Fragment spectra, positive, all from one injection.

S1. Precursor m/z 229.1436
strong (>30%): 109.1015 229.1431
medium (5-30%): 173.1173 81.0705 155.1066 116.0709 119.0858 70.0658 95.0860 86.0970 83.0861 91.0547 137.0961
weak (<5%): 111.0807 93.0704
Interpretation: Ion C12H21O4+, likely [M+H]+ of C12H20O4; structure open. Confidence 0.91. Retention time: 541 s.
Peaks: 81.0705: C6H9+; 83.0861: C6H11+; 91.0547: C7H7+; 93.0704: C7H9+; 95.0860: C7H11+; 109.1015: C8H13+; 111.0807: C7H11O+; 119.0858: C9H11+; 137.0961: C9H13O+ (loss of C3H8O3); 155.1066: C9H15O2+ (loss of C3H6O2); 173.1173: C9H17O3+ (loss of C3H4O); 229.1431: precursor

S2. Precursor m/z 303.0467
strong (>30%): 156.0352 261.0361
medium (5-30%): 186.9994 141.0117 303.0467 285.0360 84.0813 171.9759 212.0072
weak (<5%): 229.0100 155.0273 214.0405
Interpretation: Ion C11H15N2O4S2+, likely [M+H]+ of C11H14N2O4S2; structure open. Confidence 0.98. Retention time: 517 s.
Peaks: 84.0813: C5H10N+; 141.0117: C5H5N2OS+; 155.0273: C6H7N2OS+; 156.0352: C6H8N2OS+•; 186.9994: C6H7N2OS2+; 229.0100: C8H9N2O2S2+ (loss of C3H6O2); 261.0361: C9H13N2O3S2+ (loss of C2H2O); 285.0360: C11H13N2O3S2+ (loss of H2O); 303.0467: precursor

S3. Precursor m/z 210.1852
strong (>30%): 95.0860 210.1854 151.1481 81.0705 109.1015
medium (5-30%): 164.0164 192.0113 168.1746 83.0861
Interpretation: Ion formula C13H24NO+; adduct and structure open. Confidence 1.00. Retention time: 533 s.
Peaks: 81.0705: C6H9+; 83.0861: C6H11+; 95.0860: C7H11+; 109.1015: C8H13+; 151.1481: C11H19+ (loss of C2H5NO); 168.1746: C11H22N+ (loss of C2H2O); 210.1854: precursor
Structure candidates for C13H23NO [M+H]+, most likely first: N-[(2E,4E)-undeca-2,4-dienyl]acetamide, CCCCCCC=CC=CCNC(C)=O, p=0.12; other, p=0.88

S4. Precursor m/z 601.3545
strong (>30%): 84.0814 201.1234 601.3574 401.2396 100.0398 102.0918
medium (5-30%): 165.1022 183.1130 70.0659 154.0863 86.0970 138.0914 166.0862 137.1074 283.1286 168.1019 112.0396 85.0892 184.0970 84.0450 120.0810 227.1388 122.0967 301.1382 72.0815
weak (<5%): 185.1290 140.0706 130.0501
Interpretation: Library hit: deferrioxamine E; C27H48N6O9; [M+H]+; ON1CCCCCNC(=O)CCC(=O)N(O)CCCCCNC(=O)CCC(=O)N(O)CCCCCNC(=O)CCC1=O. Class: Macrolactams. Retention time: 514 s.
Peaks: 70.0659: C4H8N+; 84.0450: C4H6NO+; 84.0814: C5H10N+; 86.0970: C5H12N+; 100.0398: C4H6NO2+; 102.0918: C5H12NO+; 112.0396: C5H6NO2+; 120.0810: C8H10N+; 122.0967: C8H12N+; 130.0501: C5H8NO3+; 137.1074: C8H13N2+; 138.0914: C8H12NO+; 140.0706: C7H10NO2+; 154.0863: C8H12NO2+; 165.1022: C9H13N2O+; 166.0862: C9H12NO2+; 168.1019: C9H14NO2+; 183.1130: C9H15N2O2+; 184.0970: C9H14NO3+; 185.1290: C9H17N2O2+; 201.1234: C9H17N2O3+; 283.1286: C13H19N2O5+; 401.2396: C18H33N4O6+; 601.3574: precursor

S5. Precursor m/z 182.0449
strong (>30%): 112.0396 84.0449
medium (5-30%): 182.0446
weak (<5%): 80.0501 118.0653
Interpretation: Ion formula C8H8NO4+; adduct and structure open. Confidence 1.00. Retention time: 542 s.
Peaks: 80.0501: C5H6N+; 84.0449: C4H6NO+ (loss of C4H2O3); 112.0396: C5H6NO2+ (loss of C3H2O2); 182.0446: precursor

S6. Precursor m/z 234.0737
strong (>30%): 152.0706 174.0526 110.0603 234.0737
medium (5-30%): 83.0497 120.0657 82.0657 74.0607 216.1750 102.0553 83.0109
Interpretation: Ion C10H13NNaO4+, likely [M+Na]+ of C10H13NO4; structure open. Confidence 0.98. Retention time: 518 s.
Peaks: 74.0607: C3H8NO+; 82.0657: C5H8N+; 83.0109: C2H4NaO2+; 83.0497: C5H7O+; 102.0553: C4H8NO2+; 110.0603: C6H8NO+; 120.0657: C4H10NO3+; 152.0706: C8H10NO2+ (loss of C2H3NaO2); 174.0526: C8H9NNaO2+ (loss of C2H4O2); 234.0737: precursor

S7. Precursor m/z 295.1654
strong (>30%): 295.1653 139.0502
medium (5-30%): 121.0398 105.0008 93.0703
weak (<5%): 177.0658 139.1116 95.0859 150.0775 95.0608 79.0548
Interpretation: Ion C15H23N2O4+, likely [M+H]+ of C15H22N2O4; structure open. Confidence 0.82. Retention time: 522 s.
Peaks: 79.0548: C6H7+; 93.0703: C7H9+; 95.0608: C5H7N2+; 95.0859: C7H11+; 121.0398: C6H5N2O+; 139.0502: C6H7N2O2+; 139.1116: C9H15O+; 177.0658: C9H9N2O2+; 295.1653: precursor

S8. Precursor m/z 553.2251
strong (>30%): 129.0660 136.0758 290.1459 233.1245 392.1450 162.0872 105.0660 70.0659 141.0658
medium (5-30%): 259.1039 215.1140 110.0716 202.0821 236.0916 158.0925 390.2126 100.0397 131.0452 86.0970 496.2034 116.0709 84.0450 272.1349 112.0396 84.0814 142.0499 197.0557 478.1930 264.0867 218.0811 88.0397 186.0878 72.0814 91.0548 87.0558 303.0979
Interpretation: Ion C23H33N6O10+, likely [M+H]+ of C23H32N6O10; structure open. Class: Peptidomimetics. Confidence 0.97. Retention time: 519 s.
Peaks: 70.0659: C4H8N+; 72.0814: C4H10N+; 84.0450: C4H6NO+; 84.0814: C5H10N+; 86.0970: C5H12N+; 87.0558: C3H7N2O+; 88.0397: C3H6NO2+; 91.0548: C7H7+; 100.0397: C4H6NO2+; 105.0660: C3H9N2O2+; 110.0716: C5H8N3+; 112.0396: C5H6NO2+; 116.0709: C5H10NO2+; 129.0660: C5H9N2O2+; 131.0452: C4H7N2O3+; 136.0758: C8H10NO+; 141.0658: C6H9N2O2+; 142.0499: C6H8NO3+; 158.0925: C6H12N3O2+; 162.0872: C5H12N3O3+; 186.0878: C7H12N3O3+; 197.0557: C8H9N2O4+; 202.0821: C7H12N3O4+; 215.1140: C8H15N4O3+; 218.0811: C12H12NO3+; 233.1245: C8H17N4O4+; 236.0916: C12H14NO4+; 259.1039: C9H15N4O5+; 264.0867: C13H14NO5+; 290.1459: C10H20N5O5+; 303.0979: C15H15N2O5+; 392.1450: C18H22N3O7+; 478.1930: C21H28N5O8+ (loss of C2H5NO2); 496.2034: C21H30N5O9+ (loss of C2H3NO)

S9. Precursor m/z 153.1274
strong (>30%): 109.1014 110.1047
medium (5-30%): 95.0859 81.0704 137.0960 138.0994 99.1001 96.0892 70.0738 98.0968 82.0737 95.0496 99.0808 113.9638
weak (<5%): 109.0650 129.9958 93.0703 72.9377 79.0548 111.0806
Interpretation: Ion formula C10H17O+; adduct and structure open. Confidence 1.00. Retention time: 521 s.
Peaks: 79.0548: C6H7+ (loss of C4H10O); 81.0704: C6H9+ (loss of C4H8O); 93.0703: C7H9+ (loss of C3H8O); 95.0496: C6H7O+ (loss of C4H10); 95.0859: C7H11+ (loss of C3H6O); 99.0808: C6H11O+ (loss of C4H6); 109.0650: C7H9O+ (loss of C3H8); 109.1014: C8H13+ (loss of C2H4O); 111.0806: C7H11O+ (loss of C3H6); 137.0960: C9H13O+ (loss of CH4)
Structure candidates, most likely first: Perillyl alcohol, C=C(C)C1CC=C(CO)CC1 as [M+H]+, p=0.05; 1,5-dimethyl-4-hexenyl acetate, CC(=O)OC(C)CCC=C(C)C as [M+H-H2O]+, p=0.04; Fenchone, CC12CCC(C1)C(C)(C)C2=O as [M+H]+, p=0.04; 2-Octenyl acetate, CCCCCC=CCOC(C)=O as [M+H-H2O]+, p=0.03; other, p=0.84

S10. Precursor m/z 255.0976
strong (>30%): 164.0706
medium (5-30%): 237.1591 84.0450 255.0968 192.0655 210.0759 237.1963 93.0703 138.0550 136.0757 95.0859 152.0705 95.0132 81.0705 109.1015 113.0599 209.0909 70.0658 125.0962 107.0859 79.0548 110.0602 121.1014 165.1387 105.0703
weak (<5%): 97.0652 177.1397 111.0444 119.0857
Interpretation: Ion formula C11H15N2O5+; adduct and structure open. Confidence 0.95. Retention time: 514 s.
Peaks: 70.0658: C4H8N+; 79.0548: C6H7+; 81.0705: C6H9+; 84.0450: C4H6NO+; 93.0703: C7H9+; 95.0132: C5H3O2+; 95.0859: C7H11+; 97.0652: C6H9O+; 105.0703: C8H9+; 107.0859: C8H11+; 109.1015: C8H13+; 110.0602: C6H8NO+; 111.0444: C6H7O2+; 113.0599: C6H9O2+; 119.0857: C9H11+; 121.1014: C9H13+; 125.0962: C8H13O+; 136.0757: C8H10NO+; 138.0550: C7H8NO2+; 152.0705: C8H10NO2+; 164.0706: C9H10NO2+ (loss of C2H5NO3); 192.0655: C10H10NO3+ (loss of CH5NO2); 210.0759: C10H12NO4+ (loss of CH3NO); 255.0968: precursor

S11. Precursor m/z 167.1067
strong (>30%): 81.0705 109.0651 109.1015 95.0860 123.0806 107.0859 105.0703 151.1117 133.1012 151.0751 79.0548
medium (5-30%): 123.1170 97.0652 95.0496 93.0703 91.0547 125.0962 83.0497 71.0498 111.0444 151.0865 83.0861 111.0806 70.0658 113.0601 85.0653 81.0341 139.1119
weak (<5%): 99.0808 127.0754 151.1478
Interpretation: Ion formula C10H15O2+; adduct and structure open. Confidence 0.99. Retention time: 527 s.
Peaks: 71.0498: C4H7O+ (loss of C6H8O); 79.0548: C6H7+ (loss of C4H8O2); 81.0341: C5H5O+ (loss of C5H10O); 81.0705: C6H9+ (loss of C4H6O2); 83.0497: C5H7O+ (loss of C5H8O); 83.0861: C6H11+ (loss of C4H4O2); 85.0653: C5H9O+ (loss of C5H6O); 91.0547: C7H7+ (loss of C3H8O2); 93.0703: C7H9+ (loss of C3H6O2); 95.0496: C6H7O+ (loss of C4H8O); 95.0860: C7H11+ (loss of C3H4O2); 97.0652: C6H9O+ (loss of C4H6O); 99.0808: C6H11O+ (loss of C4H4O); 105.0703: C8H9+ (loss of C2H6O2); 107.0859: C8H11+ (loss of C2H4O2); 109.0651: C7H9O+ (loss of C3H6O); 109.1015: C8H13+ (loss of C2H2O2); 111.0444: C6H7O2+ (loss of C4H8); 111.0806: C7H11O+ (loss of C3H4O); 113.0601: C6H9O2+ (loss of C4H6); 123.0806: C8H11O+ (loss of C2H4O); 123.1170: C9H15+ (loss of CO2); 125.0962: C8H13O+ (loss of C2H2O); 127.0754: C7H11O2+ (loss of C3H4); 139.1119: C9H15O+ (loss of CO); 151.0751: C9H11O2+ (loss of CH4)

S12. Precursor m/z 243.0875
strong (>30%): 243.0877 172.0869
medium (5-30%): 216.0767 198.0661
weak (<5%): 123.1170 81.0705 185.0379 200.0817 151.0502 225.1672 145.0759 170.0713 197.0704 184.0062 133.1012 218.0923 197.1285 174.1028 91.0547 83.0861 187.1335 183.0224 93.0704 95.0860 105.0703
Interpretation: Formula C12H10N4O2, ion [M+H]+. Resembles lumichrome (Cc1cc2nc3[nH]c(=O)[nH]c(=O)c3nc2cc1C) but not peak for peak; possibly an isomer. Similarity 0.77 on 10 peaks. Retention time: 548 s.
Peaks: 145.0759: C9H9N2+ (loss of C3H2N2O2); 170.0713: C10H8N3+ (loss of C2H3NO2); 172.0869: C10H10N3+ (loss of C2HNO2); 198.0661: C11H8N3O+ (loss of CH3NO); 200.0817: C11H10N3O+ (loss of HNCO); 216.0767: C11H10N3O2+ (loss of HCN); 243.0877: precursor

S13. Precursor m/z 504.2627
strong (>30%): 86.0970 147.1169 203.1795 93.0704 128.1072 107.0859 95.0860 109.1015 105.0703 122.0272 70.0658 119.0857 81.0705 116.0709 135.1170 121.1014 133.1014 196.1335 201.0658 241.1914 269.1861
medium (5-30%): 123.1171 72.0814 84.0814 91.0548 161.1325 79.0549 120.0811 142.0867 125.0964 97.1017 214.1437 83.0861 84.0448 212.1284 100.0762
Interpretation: Ion C24H42NO8S+, likely [M+H]+ of C24H41NO8S; structure open. Class: Prenol lipids. Confidence 0.94. Retention time: 537 s.
Peaks: 70.0658: C4H8N+; 72.0814: C4H10N+; 79.0549: C6H7+; 81.0705: C6H9+; 83.0861: C6H11+; 84.0448: C4H6NO+; 84.0814: C5H10N+; 86.0970: C5H12N+; 91.0548: C7H7+; 93.0704: C7H9+; 95.0860: C7H11+; 97.1017: C7H13+; 100.0762: C5H10NO+; 105.0703: C8H9+; 107.0859: C8H11+; 109.1015: C8H13+; 116.0709: C5H10NO2+; 119.0857: C9H11+; 120.0811: C8H10N+; 121.1014: C9H13+; 122.0272: C3H8NO2S+; 123.1171: C9H15+; 125.0964: C8H13O+; 128.1072: C7H14NO+; 133.1014: C10H13+; 135.1170: C10H15+; 142.0867: C7H12NO2+; 147.1169: C11H15+; 161.1325: C12H17+; 196.1335: C11H18NO2+; 203.1795: C15H23+; 212.1284: C11H18NO3+; 214.1437: C11H20NO3+

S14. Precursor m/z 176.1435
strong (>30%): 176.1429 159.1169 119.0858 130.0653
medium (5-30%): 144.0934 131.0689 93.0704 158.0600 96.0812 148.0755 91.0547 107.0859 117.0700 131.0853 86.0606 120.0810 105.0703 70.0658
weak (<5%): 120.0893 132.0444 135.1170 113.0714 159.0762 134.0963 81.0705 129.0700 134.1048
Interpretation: Ion formula C12H18N+; adduct and structure open. Confidence 0.96. Retention time: 523 s.
Peaks: 70.0658: C4H8N+; 81.0705: C6H9+ (loss of C6H9N); 91.0547: C7H7+ (loss of C5H11N); 93.0704: C7H9+ (loss of C5H9N); 96.0812: C6H10N+ (loss of C6H8); 105.0703: C8H9+ (loss of C4H9N); 107.0859: C8H11+ (loss of C4H7N); 117.0700: C9H9+ (loss of C3H9N); 119.0858: C9H11+ (loss of C3H7N); 120.0810: C8H10N+ (loss of C4H8); 131.0853: C10H11+ (loss of C2H7N); 134.0963: C9H12N+ (loss of C3H6); 135.1170: C10H15+ (loss of C2H3N); 144.0934: C11H12+•; 159.1169: C12H15+ (loss of NH3); 176.1429: precursor

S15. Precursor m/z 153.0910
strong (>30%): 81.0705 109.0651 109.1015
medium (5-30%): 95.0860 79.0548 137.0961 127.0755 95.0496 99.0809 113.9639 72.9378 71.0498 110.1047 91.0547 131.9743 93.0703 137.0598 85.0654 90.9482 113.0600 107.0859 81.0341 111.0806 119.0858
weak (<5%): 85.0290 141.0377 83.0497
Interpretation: Ion formula C9H13O2+; adduct and structure open. Confidence 1.00. Retention time: 526 s.
Peaks: 71.0498: C4H7O+ (loss of C5H6O); 79.0548: C6H7+ (loss of C3H6O2); 81.0341: C5H5O+ (loss of C4H8O); 81.0705: C6H9+ (loss of C3H4O2); 83.0497: C5H7O+ (loss of C4H6O); 85.0290: C4H5O2+ (loss of C5H8); 85.0654: C5H9O+ (loss of C4H4O); 91.0547: C7H7+ (loss of C2H6O2); 93.0703: C7H9+ (loss of C2H4O2); 95.0496: C6H7O+ (loss of C3H6O); 95.0860: C7H11+ (loss of C2H2O2); 99.0809: C6H11O+ (loss of C3H2O); 107.0859: C8H11+ (loss of CH2O2); 109.0651: C7H9O+ (loss of C2H4O); 109.1015: C8H13+ (loss of CO2); 111.0806: C7H11O+ (loss of C2H2O); 113.0600: C6H9O2+ (loss of C3H4); 127.0755: C7H11O2+ (loss of C2H2); 137.0598: C8H9O2+ (loss of CH4)
Structure candidates, most likely first: Cc1ccc(C(C)CC=O)o1 as [M+H]+, p=0.05; 4-methoxy-2-propyl-2,3-dihydropyran-6-one, CCCC1CC(OC)=CC(=O)O1 as [M+H-H2O]+, p=0.04; 4-hydroxybut-2-enyl 2-methylbut-2-enoate, CC=C(C)C(=O)OCC=CCO as [M+H-H2O]+, p=0.04; other, p=0.87

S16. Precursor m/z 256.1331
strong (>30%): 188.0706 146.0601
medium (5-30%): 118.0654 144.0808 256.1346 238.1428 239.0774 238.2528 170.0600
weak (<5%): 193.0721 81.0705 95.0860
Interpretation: Ion formula C16H18NO2+; adduct and structure open. Confidence 0.99. Retention time: 537 s.
Peaks: 81.0705: C6H9+; 95.0860: C7H11+; 118.0654: C8H8N+; 144.0808: C10H10N+; 146.0601: C9H8NO+; 170.0600: C11H8NO+ (loss of C5H10O); 188.0706: C11H10NO2+ (loss of C5H8); 256.1346: precursor

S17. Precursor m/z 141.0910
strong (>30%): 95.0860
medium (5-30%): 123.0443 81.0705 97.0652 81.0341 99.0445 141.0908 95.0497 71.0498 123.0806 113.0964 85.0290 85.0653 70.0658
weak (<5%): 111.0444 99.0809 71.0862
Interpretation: Ion formula C8H13O2+; adduct and structure open. Confidence 1.00. Retention time: 524 s.
Peaks: 71.0498: C4H7O+ (loss of C4H6O); 71.0862: C5H11+ (loss of C3H2O2); 81.0341: C5H5O+ (loss of C3H8O); 81.0705: C6H9+ (loss of C2H4O2); 85.0290: C4H5O2+ (loss of C4H8); 85.0653: C5H9O+ (loss of C3H4O); 95.0497: C6H7O+ (loss of C2H6O); 95.0860: C7H11+ (loss of CH2O2); 97.0652: C6H9O+ (loss of C2H4O); 99.0445: C5H7O2+ (loss of C3H6); 99.0809: C6H11O+ (loss of C2H2O); 111.0444: C6H7O2+ (loss of C2H6); 113.0964: C7H13O+ (loss of CO); 123.0806: C8H11O+ (loss of H2O); 141.0908: precursor

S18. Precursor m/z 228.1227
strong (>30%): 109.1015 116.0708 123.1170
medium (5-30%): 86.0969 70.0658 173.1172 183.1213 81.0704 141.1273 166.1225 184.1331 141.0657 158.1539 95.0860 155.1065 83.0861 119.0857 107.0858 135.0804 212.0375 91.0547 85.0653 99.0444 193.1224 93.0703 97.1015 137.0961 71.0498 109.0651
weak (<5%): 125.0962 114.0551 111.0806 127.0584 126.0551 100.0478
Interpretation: Ion C11H18NO4+, likely [M+H]+ of C11H17NO4; structure open. Confidence 0.84. Retention time: 547 s.
Peaks: 70.0658: C4H8N+; 71.0498: C4H7O+; 81.0704: C6H9+; 83.0861: C6H11+; 85.0653: C5H9O+; 86.0969: C5H12N+; 91.0547: C7H7+; 93.0703: C7H9+; 95.0860: C7H11+; 97.1015: C7H13+; 99.0444: C5H7O2+; 107.0858: C8H11+; 109.0651: C7H9O+; 109.1015: C8H13+; 111.0806: C7H11O+; 114.0551: C5H8NO2+; 116.0708: C5H10NO2+; 119.0857: C9H11+; 123.1170: C9H15+; 125.0962: C8H13O+; 126.0551: C6H8NO2+; 135.0804: C9H11O+ (loss of C2H7NO3); 137.0961: C9H13O+ (loss of C2H5NO3); 141.1273: C9H17O+ (loss of C2HNO3); 155.1065: C9H15O2+ (loss of C2H3NO2); 166.1225: C10H16NO+ (loss of CH2O3); 173.1172: C9H17O3+ (loss of C2HNO); 184.1331: C10H18NO2+ (loss of CO2)

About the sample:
Sample origin: Streptomyces clavuligerus
MS platform: Q Exactive
Extract: methanol
Genotype: nocE overexpression
Dataset: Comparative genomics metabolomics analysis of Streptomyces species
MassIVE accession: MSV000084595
